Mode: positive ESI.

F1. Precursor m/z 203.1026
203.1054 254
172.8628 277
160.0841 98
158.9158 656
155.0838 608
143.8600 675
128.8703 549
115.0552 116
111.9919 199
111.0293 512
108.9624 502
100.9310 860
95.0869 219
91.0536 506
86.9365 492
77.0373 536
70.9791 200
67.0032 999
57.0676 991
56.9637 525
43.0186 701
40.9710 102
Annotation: No confident match or formula.

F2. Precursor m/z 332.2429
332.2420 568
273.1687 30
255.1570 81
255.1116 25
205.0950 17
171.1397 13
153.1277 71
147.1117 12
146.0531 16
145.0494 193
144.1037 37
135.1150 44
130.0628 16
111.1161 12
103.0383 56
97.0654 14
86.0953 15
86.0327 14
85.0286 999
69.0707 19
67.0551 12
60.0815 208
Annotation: Level 3: CAR 10:0;O | C17H33NO5 | [M+H]+.
Assigned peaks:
  60.0815 C3H10N+
  85.0286 C4H5O2+
  103.0383 C4H7O3+
  145.0494 C6H9O4+ (loss of C11H25NO)
  153.1277 C10H17O+ (loss of C7H17NO4)
  332.2420 C17H34NO5+ precursor

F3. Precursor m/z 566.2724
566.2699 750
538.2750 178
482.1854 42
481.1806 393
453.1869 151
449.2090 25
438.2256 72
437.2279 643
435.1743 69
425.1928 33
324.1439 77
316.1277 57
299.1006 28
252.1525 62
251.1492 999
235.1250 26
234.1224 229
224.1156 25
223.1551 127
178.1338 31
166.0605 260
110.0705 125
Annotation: Likely formula C28H35N7O6 ([M+H]+, ion C28H36N7O6+).
Assigned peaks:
  110.0705 C5H8N3+
  166.0605 C7H8N3O2+
  223.1551 C11H19N4O+
  234.1224 C12H16N3O2+
  316.1277 C16H18N3O4+
  437.2279 C23H29N6O3+ (loss of C5H7NO3)
  453.1869 C22H25N6O5+ (loss of C6H11NO)
  481.1806 C23H25N6O6+ (loss of C5H11N)
  538.2750 C27H36N7O5+ (loss of CO)
  566.2699 C28H36N7O6+ precursor

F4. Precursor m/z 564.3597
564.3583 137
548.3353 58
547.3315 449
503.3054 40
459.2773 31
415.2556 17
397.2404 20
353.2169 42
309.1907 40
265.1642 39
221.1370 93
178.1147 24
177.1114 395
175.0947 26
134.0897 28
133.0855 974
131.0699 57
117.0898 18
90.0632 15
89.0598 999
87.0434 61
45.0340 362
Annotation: Level 3: C24H50O13 | [M+NH4]+ | dodecaethylene glycol or isomer | OCCOCCOCCOCCOCCOCCOCCOCCOCCOCCOCCOCCO.
Assigned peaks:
  87.0434 C4H7O2+
  89.0598 C4H9O2+
  117.0898 C6H13O2+
  131.0699 C6H11O3+
  133.0855 C6H13O3+
  177.1114 C8H17O4+
  221.1370 C10H21O5+
  265.1642 C12H25O6+
  309.1907 C14H29O7+
  503.3054 C22H47O12+ (loss of C2H7NO)
  547.3315 C24H51O13+ (loss of NH3)
  564.3583 C24H54NO13+ precursor

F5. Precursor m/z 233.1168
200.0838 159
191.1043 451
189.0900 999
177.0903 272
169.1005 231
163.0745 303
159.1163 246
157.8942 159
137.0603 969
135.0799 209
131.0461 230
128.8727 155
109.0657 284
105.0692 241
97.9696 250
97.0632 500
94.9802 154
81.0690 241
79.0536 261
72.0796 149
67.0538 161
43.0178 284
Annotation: The ion is C14H17O3+.
Assigned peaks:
  43.0178 C2H3O+ (loss of C12H14O2)
  67.0538 C5H7+ (loss of C9H10O3)
  79.0536 C6H7+ (loss of C8H10O3)
  81.0690 C6H9+ (loss of C8H8O3)
  105.0692 C8H9+ (loss of C6H8O3)
  135.0799 C9H11O+ (loss of C5H6O2)
  137.0603 C8H9O2+ (loss of C6H8O)
  159.1163 C12H15+ (loss of C2H2O3)
  163.0745 C10H11O2+ (loss of C4H6O)
  169.1005 C13H13+ (loss of CH2O2 + H2O)
  177.0903 C11H13O2+ (loss of C3H4O)
  189.0900 C12H13O2+ (loss of C2H4O)

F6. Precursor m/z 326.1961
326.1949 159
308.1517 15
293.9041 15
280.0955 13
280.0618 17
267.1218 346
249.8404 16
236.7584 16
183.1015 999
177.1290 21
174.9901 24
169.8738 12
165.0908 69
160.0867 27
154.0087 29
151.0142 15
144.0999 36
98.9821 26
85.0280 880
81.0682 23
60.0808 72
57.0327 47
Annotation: acylcarnitine; CAR 10:3;O; C17H27NO5; [M+H]+. The places of the oxygens and of any double bond are not determined.
Assigned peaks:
  57.0327 C3H5O+
  60.0808 C3H10N+
  85.0280 C4H5O2+
  165.0908 C10H13O2+ (loss of C7H15NO3)
  183.1015 C10H15O3+ (loss of C7H13NO2)
  267.1218 C14H19O5+ (loss of C3H9N)
  326.1949 C17H28NO5+ precursor

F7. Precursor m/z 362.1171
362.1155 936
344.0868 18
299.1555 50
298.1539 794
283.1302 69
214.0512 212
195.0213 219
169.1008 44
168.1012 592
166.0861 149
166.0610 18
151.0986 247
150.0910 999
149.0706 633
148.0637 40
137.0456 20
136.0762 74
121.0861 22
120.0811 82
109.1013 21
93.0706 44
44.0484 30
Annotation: Level 3: C17H19N3O4S | [M+H]+ | Omeprazole sulfone or isomer | COc1ccc2[nH]c(S(=O)(=O)Cc3ncc(C)c(OC)c3C)nc2c1.
Assigned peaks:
  93.0706 C7H9+
  120.0811 C8H10N+
  136.0762 C8H10NO+
  149.0706 C8H9N2O+
  150.0910 C9H12NO+
  151.0986 C9H13NO+•
  166.0861 C9H12NO2+ (loss of C8H8N2O2S)
  168.1012 C9H14NO2+ (loss of C8H6N2O2S)
  169.1008 C13H13+ (loss of C4H7N3O4S)
  195.0213 C8H7N2O2S+ (loss of C9H13NO2)
  298.1539 C17H20N3O2+ (loss of O2S)
  362.1155 C17H20N3O4S+ precursor

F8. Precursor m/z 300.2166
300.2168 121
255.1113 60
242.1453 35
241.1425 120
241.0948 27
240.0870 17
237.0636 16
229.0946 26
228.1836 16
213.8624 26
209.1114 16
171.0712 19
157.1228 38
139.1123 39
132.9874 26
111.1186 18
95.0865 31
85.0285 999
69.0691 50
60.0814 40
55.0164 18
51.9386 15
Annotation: Lipid: CAR 9:1 (C16H29NO4, [M+H]+).
Assigned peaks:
  69.0691 C5H9+
  85.0285 C4H5O2+
  241.1425 C13H21O4+ (loss of C3H9N)
  300.2168 C16H30NO4+ precursor

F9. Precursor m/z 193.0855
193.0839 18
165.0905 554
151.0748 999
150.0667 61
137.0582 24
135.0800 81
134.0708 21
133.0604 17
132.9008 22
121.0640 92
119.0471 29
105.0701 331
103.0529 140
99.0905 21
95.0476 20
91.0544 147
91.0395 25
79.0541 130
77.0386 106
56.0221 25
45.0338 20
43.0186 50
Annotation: The ion is C11H13O3+.
Assigned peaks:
  43.0186 C2H3O+ (loss of C9H10O2)
  77.0386 C6H5+ (loss of C5H8O3)
  79.0541 C6H7+ (loss of C5H6O3)
  91.0544 C7H7+ (loss of C4H6O3)
  105.0701 C8H9+ (loss of C3H4O3)
  121.0640 C8H9O+ (loss of C3H4O2)
  135.0800 C9H11O+ (loss of C2H2O2)
  151.0748 C9H11O2+ (loss of C2H2O)
  165.0905 C10H13O2+ (loss of CO)
  193.0839 C11H13O3+ precursor

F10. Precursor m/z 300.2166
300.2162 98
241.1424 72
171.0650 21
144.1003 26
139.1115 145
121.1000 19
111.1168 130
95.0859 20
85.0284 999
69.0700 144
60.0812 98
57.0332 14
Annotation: Fragments are those of a acylcarnitine. Mass fits CAR 9:1, C16H29NO4, as [M+H]+.
Assigned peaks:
  60.0812 C3H10N+
  69.0700 C5H9+
  85.0284 C4H5O2+
  111.1168 C8H15+ (loss of C8H15NO4)
  139.1115 C9H15O+ (loss of C7H15NO3)
  241.1424 C13H21O4+ (loss of C3H9N)
  300.2162 C16H30NO4+ precursor

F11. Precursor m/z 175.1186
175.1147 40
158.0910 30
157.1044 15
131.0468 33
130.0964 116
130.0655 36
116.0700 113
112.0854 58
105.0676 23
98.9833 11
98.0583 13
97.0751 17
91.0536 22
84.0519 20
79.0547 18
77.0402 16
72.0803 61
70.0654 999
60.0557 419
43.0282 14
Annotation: [M+H]+ of Arginine (C6H14N4O2); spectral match. N=C(N)NCCCC(N)C(=O)O.
Assigned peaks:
  70.0654 C4H8N+ (loss of C2H7N3O2)
  72.0803 C4H10N+ (loss of C2H5N3O2)
  97.0751 C5H9N2+ (loss of CH6N2O2)
  116.0700 C5H10NO2+ (*CCCC(N)C(=O)O)
  130.0964 C5H12N3O+ (loss of CH3NO)

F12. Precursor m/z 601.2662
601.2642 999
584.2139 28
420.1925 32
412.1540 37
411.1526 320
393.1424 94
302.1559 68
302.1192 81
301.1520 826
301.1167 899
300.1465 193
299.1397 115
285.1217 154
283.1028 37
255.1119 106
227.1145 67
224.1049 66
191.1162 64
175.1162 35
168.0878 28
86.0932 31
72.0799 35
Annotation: Likely formula C33H36N4O7 ([M+H]+, ion C33H37N4O7+). Class: Tetrapyrroles and derivatives.
Assigned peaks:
  255.1119 C15H15N2O2+
  283.1028 C11H15N4O5+
  285.1217 C16H17N2O3+
  299.1397 C20H17N3+•
  300.1465 C17H20N2O3+•
  301.1167 C16H17N2O4+
  301.1520 C14H23NO6+•
  393.1424 C22H21N2O5+
  411.1526 C22H23N2O6+ (loss of C11H14N2O)
  601.2642 C33H37N4O7+ precursor

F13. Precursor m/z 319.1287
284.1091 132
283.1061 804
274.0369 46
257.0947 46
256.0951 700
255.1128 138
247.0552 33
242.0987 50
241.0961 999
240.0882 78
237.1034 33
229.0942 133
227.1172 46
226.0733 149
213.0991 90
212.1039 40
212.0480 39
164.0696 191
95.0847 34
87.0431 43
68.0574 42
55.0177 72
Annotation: Likely formula C16H18N2O5 ([M+H]+, ion C16H19N2O5+).
Assigned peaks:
  55.0177 C3H3O+
  87.0431 C4H7O2+
  164.0696 C9H10NO2+ (loss of C7H9NO3)
  226.0733 C13H10N2O2+•
  227.1172 C14H15N2O+ (loss of C2H4O4)
  229.0942 C10H15NO5+•
  241.0961 C14H13N2O2+ (loss of C2H6O3)
  255.1128 C15H15N2O2+ (loss of CH2O2 + H2O)
  256.0951 C15H14NO3+ (loss of CH5NO2)
  283.1061 C16H15N2O3+ (loss of 2 H2O)
Chance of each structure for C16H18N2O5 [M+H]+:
  0.19 C=CC1=C(C)C(=O)NC1(O)C=C1NC(=O)C(CCC(=O)O)=C1C
  0.08 C=CC1=C(C)C(=O)NC1=CC1(O)NC(=O)C(CCC(=O)O)=C1C
  0.06 C=CC1=C(C)C(O)(C=C2NC(=O)C(CCC(=O)O)=C2C)NC1=O
  0.67 other

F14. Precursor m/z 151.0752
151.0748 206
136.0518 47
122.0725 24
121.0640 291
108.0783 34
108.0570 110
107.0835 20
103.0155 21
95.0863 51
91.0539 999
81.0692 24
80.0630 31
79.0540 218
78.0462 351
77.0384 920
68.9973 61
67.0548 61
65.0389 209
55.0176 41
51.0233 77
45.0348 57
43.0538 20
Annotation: The ion is C9H11O2+. Possibly an in-source product of F9.
Assigned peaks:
  51.0233 C4H3+ (loss of C5H8O2)
  55.0176 C3H3O+ (loss of C6H8O)
  65.0389 C5H5+ (loss of C4H6O2)
  67.0548 C5H7+ (loss of C4H4O2)
  68.9973 C3HO2+ (loss of C6H10)
  77.0384 C6H5+ (loss of C3H6O2)
  78.0462 C6H6+•
  79.0540 C6H7+ (loss of C3H4O2)
  91.0539 C7H7+ (loss of C2H4O2)
  108.0570 C7H8O+•
  121.0640 C8H9O+ (loss of CH2O)
  151.0748 C9H11O2+ precursor

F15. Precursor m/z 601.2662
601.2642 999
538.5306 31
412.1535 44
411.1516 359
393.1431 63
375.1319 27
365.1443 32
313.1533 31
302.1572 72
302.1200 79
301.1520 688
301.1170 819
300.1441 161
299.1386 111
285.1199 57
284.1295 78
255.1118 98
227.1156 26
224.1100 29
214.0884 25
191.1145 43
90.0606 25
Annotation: Likely formula C33H36N4O7 ([M+H]+, ion C33H37N4O7+). Class: Tetrapyrroles and derivatives.
Assigned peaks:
  255.1118 C15H15N2O2+
  299.1386 C17H19N2O3+
  300.1441 C14H22NO6+
  301.1170 C16H17N2O4+
  301.1520 C14H23NO6+•
  393.1431 C22H21N2O5+
  601.2642 C33H37N4O7+ precursor

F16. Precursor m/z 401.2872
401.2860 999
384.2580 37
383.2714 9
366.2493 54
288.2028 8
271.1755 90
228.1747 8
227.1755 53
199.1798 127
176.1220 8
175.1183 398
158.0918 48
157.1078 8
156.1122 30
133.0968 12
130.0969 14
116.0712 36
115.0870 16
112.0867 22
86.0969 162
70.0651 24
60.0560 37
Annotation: [M+H]+ of C18H36N6O4: isoleucylleucylarginine, CCC(C)C(N)C(=O)NC(CC(C)C)C(=O)NC(CCCN=C(N)N)C(=O)O, or an isomer much like it. Class: Polypeptides.
Assigned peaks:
  70.0651 C4H8N+
  86.0969 C5H12N+
  112.0867 C5H10N3+
  115.0870 C5H11N2O+
  116.0712 C5H10NO2+
  156.1122 C7H14N3O+
  158.0918 C6H12N3O2+
  175.1183 C6H15N4O2+
  199.1798 C11H23N2O+
  227.1755 C12H23N2O2+ (loss of C6H14N4O2)
  271.1755 C12H23N4O3+ (loss of C6H14N2O)
  366.2493 C18H32N5O3+ (loss of H2O + NH3)
  384.2580 C18H34N5O4+ (loss of NH3)
  401.2860 C18H37N6O4+ precursor
Chance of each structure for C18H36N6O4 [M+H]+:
  0.30 leucylleucylarginine, CC(C)CC(N)C(=O)NC(CC(C)C)C(=O)NC(CCCN=C(N)N)C(=O)O
  0.04 isoleucylleucylarginine, CCC(C)C(N)C(=O)NC(CC(C)C)C(=O)NC(CCCN=C(N)N)C(=O)O
  0.03 leucylisoleucylarginine, CCC(C)C(NC(=O)C(N)CC(C)C)C(=O)NC(CCCN=C(N)N)C(=O)O
  0.63 other

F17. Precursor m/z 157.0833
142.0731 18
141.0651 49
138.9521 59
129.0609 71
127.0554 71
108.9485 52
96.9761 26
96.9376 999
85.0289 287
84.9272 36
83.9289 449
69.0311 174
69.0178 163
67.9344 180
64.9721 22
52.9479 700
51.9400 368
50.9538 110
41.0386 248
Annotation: No confident match or formula.

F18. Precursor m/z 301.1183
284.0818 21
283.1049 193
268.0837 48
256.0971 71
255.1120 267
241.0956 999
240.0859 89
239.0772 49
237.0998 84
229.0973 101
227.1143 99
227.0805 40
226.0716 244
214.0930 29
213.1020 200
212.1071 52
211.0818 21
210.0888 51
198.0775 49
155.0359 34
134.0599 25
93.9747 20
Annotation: Likely formula C16H16N2O4 ([M+H]+, ion C16H17N2O4+).
Assigned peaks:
  212.1071 C14H14NO+ (loss of C2H3NO3)
  213.1020 C13H13N2O+ (loss of C3H4O3)
  227.0805 C13H11N2O2+ (loss of C3H6O2)
  229.0973 C13H13N2O2+ (loss of C3H4O2)
  241.0956 C14H13N2O2+ (loss of C2H4O2)
  255.1120 C15H15N2O2+ (loss of CH2O2)
  256.0971 C15H14NO3+ (loss of CH3NO)
Chance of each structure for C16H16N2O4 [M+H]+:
  0.15 C=CC1=C(C)C(=CC2=NC(=O)C(CCC(=O)O)=C2C)NC1=O
  0.85 other

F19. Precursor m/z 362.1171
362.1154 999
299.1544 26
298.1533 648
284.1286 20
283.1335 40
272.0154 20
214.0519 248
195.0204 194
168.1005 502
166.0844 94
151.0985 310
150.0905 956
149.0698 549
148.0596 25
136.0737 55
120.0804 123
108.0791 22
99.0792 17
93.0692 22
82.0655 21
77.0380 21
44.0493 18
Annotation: C17H19N3O4S, seen as [M+H]+; assigned to Omeprazole sulfone, COc1ccc2nc(S(=O)(=O)Cc3ncc(C)c(OC)c3C)[nH]c2c1.
Assigned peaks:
  120.0804 C8H10N+
  149.0698 C8H9N2O+ (*c1nc2ccc(OC)cc2[nH]1)
  150.0905 C9H12NO+ (*Cc1ncc(C)c(OC)c1C)
  151.0985 C9H13NO+•
  168.1005 C9H14NO2+ (loss of C8H6N2O2S)
  298.1533 C17H20N3O2+ (loss of O2S)
  362.1154 C17H20N3O4S+ precursor
Chance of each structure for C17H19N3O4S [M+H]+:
  0.95 Omeprazole sulfone, COc1ccc2nc(S(=O)(=O)Cc3ncc(C)c(OC)c3C)[nH]c2c1
  0.05 other

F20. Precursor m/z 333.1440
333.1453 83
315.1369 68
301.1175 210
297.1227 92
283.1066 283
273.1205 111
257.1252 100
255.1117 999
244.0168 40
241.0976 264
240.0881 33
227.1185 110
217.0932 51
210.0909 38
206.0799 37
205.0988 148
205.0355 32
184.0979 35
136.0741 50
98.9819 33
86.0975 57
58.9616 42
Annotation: The ion is C17H21N2O5+.
Assigned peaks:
  241.0976 C14H13N2O2+ (loss of C3H8O3)
  255.1117 C15H15N2O2+ (loss of C2H6O3)
  283.1066 C16H15N2O3+ (loss of CH6O2)
  297.1227 C17H17N2O3+ (loss of 2 H2O)
  301.1175 C16H17N2O4+ (loss of CH4O)
  333.1453 C17H21N2O5+ precursor

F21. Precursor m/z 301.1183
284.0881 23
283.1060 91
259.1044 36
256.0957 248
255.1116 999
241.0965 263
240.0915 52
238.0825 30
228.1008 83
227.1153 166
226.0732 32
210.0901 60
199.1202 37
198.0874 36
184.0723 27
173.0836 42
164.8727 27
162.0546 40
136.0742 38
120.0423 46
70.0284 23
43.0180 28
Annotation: Likely formula C16H16N2O4 ([M+H]+, ion C16H17N2O4+).
Assigned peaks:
  210.0901 C14H12NO+ (loss of C2H5NO3)
  228.1008 C14H14NO2+ (loss of C2H3NO2)
  241.0965 C14H13N2O2+ (loss of C2H4O2)
  255.1116 C15H15N2O2+ (loss of CH2O2)
  256.0957 C15H14NO3+ (loss of CH3NO)
  283.1060 C16H15N2O3+ (loss of H2O)

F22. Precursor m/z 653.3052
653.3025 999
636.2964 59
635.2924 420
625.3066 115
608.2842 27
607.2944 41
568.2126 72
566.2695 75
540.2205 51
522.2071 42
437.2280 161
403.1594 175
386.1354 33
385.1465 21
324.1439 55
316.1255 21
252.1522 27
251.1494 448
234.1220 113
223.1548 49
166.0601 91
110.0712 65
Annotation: Likely formula C31H40N8O8 ([M+H]+, ion C31H41N8O8+). Class: Carboxylic acids and derivatives.
Assigned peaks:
  110.0712 C5H8N3+
  166.0601 C7H8N3O2+
  223.1548 C11H19N4O+
  234.1220 C10H14N6O+•
  385.1465 C14H21N6O7+
  403.1594 C19H23N4O6+
  522.2071 C25H28N7O6+ (loss of C6H13NO2)
  566.2695 C28H36N7O6+ (loss of C3H5NO2)
  568.2126 C26H30N7O8+ (loss of C5H11N)
  625.3066 C30H41N8O7+ (loss of CO)
  635.2924 C31H39N8O7+ (loss of H2O)
  653.3025 C31H41N8O8+ precursor
Chance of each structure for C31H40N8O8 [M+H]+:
  0.11 CCC(C)C1NC(=O)C(Cc2cnc[nH]2)NC(=O)C(Cc2c[nH]c3ccccc23)NC(=O)C(CCC(=O)O)NC(=O)C(CO)NC1=O (in silico)
  0.05 CC(C)CC1NC(=O)C(Cc2cnc[nH]2)NC(=O)C(Cc2c[nH]c3ccccc23)NC(=O)C(CCC(=O)O)NC(=O)C(CO)NC1=O (in silico)
  0.84 other

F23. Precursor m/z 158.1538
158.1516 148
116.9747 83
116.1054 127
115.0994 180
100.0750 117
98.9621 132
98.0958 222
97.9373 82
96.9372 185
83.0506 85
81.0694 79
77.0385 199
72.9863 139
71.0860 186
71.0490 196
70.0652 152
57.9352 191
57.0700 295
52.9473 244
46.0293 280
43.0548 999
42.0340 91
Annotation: Likely formula C9H19NO ([M+H]+, ion C9H20NO+).
Assigned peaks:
  42.0340 C2H4N+ (loss of C7H16O)
  43.0548 C3H7+ (loss of C6H13NO)
  46.0293 CH4NO+ (loss of C8H16)
  57.0700 C4H9+ (loss of C5H11NO)
  70.0652 C4H8N+ (loss of C5H12O)
  71.0490 C4H7O+ (loss of C5H13N)
  71.0860 C5H11+ (loss of C4H9NO)
  81.0694 C6H9+ (loss of C3H11NO)
  98.0958 C6H12N+ (loss of C3H8O)
  100.0750 C5H10NO+ (loss of C4H10)

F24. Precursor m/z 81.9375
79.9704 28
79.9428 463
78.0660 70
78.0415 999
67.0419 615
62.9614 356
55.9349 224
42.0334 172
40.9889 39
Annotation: Unknown.

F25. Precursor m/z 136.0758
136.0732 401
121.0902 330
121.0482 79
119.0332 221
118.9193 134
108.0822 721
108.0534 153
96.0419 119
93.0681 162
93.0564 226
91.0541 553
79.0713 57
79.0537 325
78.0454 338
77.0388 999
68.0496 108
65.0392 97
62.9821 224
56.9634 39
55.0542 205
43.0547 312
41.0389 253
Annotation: The ion is C8H10NO+.
Assigned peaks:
  41.0389 C3H5+ (loss of C5H5NO)
  43.0547 C3H7+ (loss of C5H3NO)
  55.0542 C4H7+ (loss of C4H3NO)
  65.0392 C5H5+ (loss of C3H5NO)
  68.0496 C4H6N+ (loss of C4H4O)
  77.0388 C6H5+ (loss of C2H5NO)
  78.0454 C6H6+•
  79.0537 C6H7+ (loss of C2H3NO)
  91.0541 C7H7+ (loss of CH3NO)
  93.0564 C6H7N+•

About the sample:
Organism: Homo sapiens
Mass spectrometer: 6545 Q-TOF LC/MS
Project: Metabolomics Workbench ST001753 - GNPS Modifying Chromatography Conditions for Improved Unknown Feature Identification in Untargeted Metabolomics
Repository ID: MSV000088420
